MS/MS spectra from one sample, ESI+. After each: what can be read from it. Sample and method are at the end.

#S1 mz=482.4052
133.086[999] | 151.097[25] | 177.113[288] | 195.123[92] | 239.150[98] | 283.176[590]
Ion C25H56NO7+, likely [M+NH4]+ of C25H52O7; structure open. Class: Organooxygen compounds. Retention 7.9 min.
Peaks: 283.176: C12H27O7+ loss of C13H29N; 239.150: C10H23O6+; 195.123: C8H19O5+
Candidates for C25H52O7 [M+NH4]+, with the chance of each: CCCCCCCCCCCCCOCCOCCOCCOCCOCCOCCO, p=24%; CCCCCCCCCCCC(C)OCCOCCOCCOCCOCCOCCO (in silico), p=8%; not listed, p=68%

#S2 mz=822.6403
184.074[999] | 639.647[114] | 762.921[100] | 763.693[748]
ether phosphatidylcholine; PC O-40:5; C48H88NO7P; [M+H]+. Only the total of carbons and double bonds is known. Retention 21.7 min.
Peaks: 639.647: C45H83O+ loss of C3H6NO6P; 184.074: C5H15NO4P+

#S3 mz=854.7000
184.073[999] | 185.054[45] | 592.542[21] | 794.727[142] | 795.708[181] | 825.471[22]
[M+H]+ of PC O-42:3, C50H96NO7P (rule-based lipid annotation). Only the total of carbons and double bonds is known. Retention 24.0 min.
Peaks: 184.073: C5H15NO4P+

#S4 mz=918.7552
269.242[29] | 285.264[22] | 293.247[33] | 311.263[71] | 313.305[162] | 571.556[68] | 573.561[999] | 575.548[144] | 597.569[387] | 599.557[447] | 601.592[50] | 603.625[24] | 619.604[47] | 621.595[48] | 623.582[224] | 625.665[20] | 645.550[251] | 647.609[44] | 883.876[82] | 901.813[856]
Ion formula C59H100NO6+; adduct and structure open. Class: Glycerolipids. Retention 26.7 min.
Peaks: 645.550: C44H71NO2+•; 619.604: C41H79O3+; 601.592: C41H77O2+; 599.557: C44H71+; 573.561: C39H73O2+

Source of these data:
Acquired on: LTQ Velos ETD
Preparation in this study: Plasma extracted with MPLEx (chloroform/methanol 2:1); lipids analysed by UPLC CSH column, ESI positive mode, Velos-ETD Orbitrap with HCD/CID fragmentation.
Method: LC-MS/MS lipidomics, positive mode
Run type: pooled QC
Title: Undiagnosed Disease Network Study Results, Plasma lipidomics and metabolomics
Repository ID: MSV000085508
